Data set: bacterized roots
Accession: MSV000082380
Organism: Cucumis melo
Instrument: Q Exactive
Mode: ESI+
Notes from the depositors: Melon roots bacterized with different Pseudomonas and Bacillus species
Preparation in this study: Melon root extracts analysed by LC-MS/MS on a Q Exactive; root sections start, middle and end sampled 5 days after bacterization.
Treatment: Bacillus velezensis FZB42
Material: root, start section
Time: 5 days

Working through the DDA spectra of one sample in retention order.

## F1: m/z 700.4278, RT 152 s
peak 107.0857 124 (C8H11+),
peak 139.0752 229 (C8H11O2+),
peak 161.1332 195 (C12H17+),
peak 171.1171 116 (C13H15+),
peak 173.1319 206 (C13H17+),
peak 175.1478 214 (C13H19+),
peak 179.1435 363 (C12H19O+),
peak 189.1640 115 (C14H21+),
peak 333.2060 231 (C20H29O4+),
peak 351.2169 333 (C20H31O5+),
peak 449.3030 126,
peak 467.3165 437,
peak 485.3244 715,
peak 503.3372 999 (C30H47O6+ (C6H15NO6 lost))
C36H62NO12+; most likely C36H58O12 as [M+NH4]+. No structure assigned.

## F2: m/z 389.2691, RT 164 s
peak 83.0493 999 (C5H7O+),
peak 95.0855 155 (C7H11+),
peak 107.0855 91 (C8H11+),
peak 135.0804 165 (C9H11O+),
peak 159.1172 177 (C12H15+),
peak 161.0962 481 (C11H13O+),
peak 161.1323 171 (C12H17+),
peak 177.1274 245 (C12H17O+),
peak 179.1430 433 (C12H19O+),
peak 219.1376 560 (C14H19O2+ (C10H18O2 lost)),
peak 237.1484 535 (C14H21O3+ (C10H16O lost)),
peak 243.0871 151,
peak 357.1193 273,
peak 371.2586 216 (C24H35O3+ (H2O lost))
The ion is C24H37O4+.

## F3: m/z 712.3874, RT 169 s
peak 83.0492 212 (C5H7O+),
peak 133.1010 95 (C10H13+),
peak 135.0807 213 (C9H11O+),
peak 145.1012 66 (C11H13+),
peak 147.1172 77 (C11H15+),
peak 161.0970 93 (C11H13O+),
peak 175.1107 70,
peak 283.1704 72 (C19H23O2+),
peak 323.2009 194 (C22H27O2+),
peak 401.2327 999 (C24H33O5+),
peak 461.2650 72,
peak 479.2785 167,
peak 497.2899 712,
peak 515.2993 167 (C30H43O7+ (C6H15NO6 lost))
C36H58NO13+; most likely C36H54O13 as [M+NH4]+. No structure assigned. Class: Steroids and steroid derivatives.

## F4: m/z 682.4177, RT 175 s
peak 83.0856 500 (C6H11+),
peak 109.1012 377 (C8H13+),
peak 111.0805 564 (C7H11O+),
peak 123.0801 453 (C8H11O+),
peak 137.0959 600 (C9H13O+),
peak 139.0754 447 (C8H11O2+),
peak 173.1323 651 (C13H17+),
peak 311.2362 369 (C22H31O+),
peak 325.2160 390 (C22H29O2+),
peak 367.2274 471 (C24H31O3+),
peak 385.2380 824 (C24H33O4+),
peak 449.3065 792,
peak 467.3159 988,
peak 485.3272 999 (C30H45O5+ (C6H15NO6 lost))
C36H60NO11+; most likely C36H56O11 as [M+NH4]+. No structure assigned. Class: Steroids and steroid derivatives.

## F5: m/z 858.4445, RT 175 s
peak 85.0285 72 (C4H5O2+),
peak 104.0706 117 (C4H10NO2+),
peak 111.0805 204 (C7H11O+),
peak 135.0804 97 (C9H11O+),
peak 137.0959 110 (C9H13O+),
peak 174.1125 251 (C8H16NO3+),
peak 189.1277 106 (C13H17O+),
peak 190.1441 146 (C9H20NO3+),
peak 216.1234 90 (C10H18NO4+),
peak 234.1336 999 (C10H20NO5+),
peak 294.1544 464 (C12H24NO7+),
peak 481.2954 140 (C30H41O5+),
peak 499.3046 153 (C30H43O6+),
peak 643.3458 114
The ion is C42H68NO17+. Class: Steroids and steroid derivatives.

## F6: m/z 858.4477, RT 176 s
peak 104.0707 131 (C4H10NO2+),
peak 111.0803 91 (C7H11O+),
peak 137.0962 66 (C9H13O+),
peak 174.1125 235 (C8H16NO3+),
peak 189.1272 77 (C13H17O+),
peak 190.1437 123 (C9H20NO3+),
peak 216.1230 96 (C10H18NO4+),
peak 234.1337 999 (C10H20NO5+),
peak 294.1543 433 (C12H24NO7+),
peak 325.2159 78 (C22H29O2+),
peak 385.2383 86 (C24H33O4+),
peak 481.2944 89 (C30H41O5+),
peak 499.3092 91 (C23H47O11+),
peak 560.3231 82 (C31H46NO8+)
The ion is C42H68NO17+.

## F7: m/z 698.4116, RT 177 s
peak 81.0700 989 (C6H9+),
peak 95.0855 353 (C7H11+),
peak 107.0856 367 (C8H11+),
peak 147.1167 610 (C11H15+),
peak 149.0965 335 (C10H13O+),
peak 171.1169 384 (C13H15+),
peak 187.1115 338 (C13H15O+),
peak 189.1272 999 (C13H17O+),
peak 325.2159 381 (C22H29O2+),
peak 367.2259 350 (C24H31O3+),
peak 385.2374 672 (C24H33O4+),
peak 425.2669 378,
peak 465.2997 754,
peak 483.3096 644
C36H60NO12+; most likely C36H56O12 as [M+NH4]+. No structure assigned.
Possible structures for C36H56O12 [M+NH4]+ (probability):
- CC(=CC1CC(C)(O)C2C(CC3(C)C4C(O)C=C5C(CC(OC6OC(CO)C(O)C(O)C6O)C(O)C5(C)C)C4(C)C(=O)CC23C)O1)CO: 0.07
- CC(C)(O)C=CC(O)C(C)(O)C1C(O)CC2(C)C3CC=C4C(CC(OC5OC(CO)C(O)C(O)C5O)C(=O)C4(C)C)C3(C)C(=O)CC12C (in silico): 0.06
- not listed: 0.87

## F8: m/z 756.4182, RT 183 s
peak 97.0648 263 (C6H9O+),
peak 111.0804 260 (C7H11O+),
peak 135.0804 289 (C9H11O+),
peak 139.0753 999 (C8H11O2+),
peak 147.1168 553 (C11H15+),
peak 157.0860 268 (C8H13O3+),
peak 159.1169 269 (C12H15+),
peak 187.1116 262 (C13H15O+),
peak 189.1273 542 (C13H17O+),
peak 217.1067 297 (C10H17O5+),
peak 463.2840 499,
peak 481.2946 683,
peak 499.3052 343 (C30H43O6+),
peak 541.3156 313
C38H62NO14+; most likely C38H58O14 as [M+NH4]+. No structure assigned.
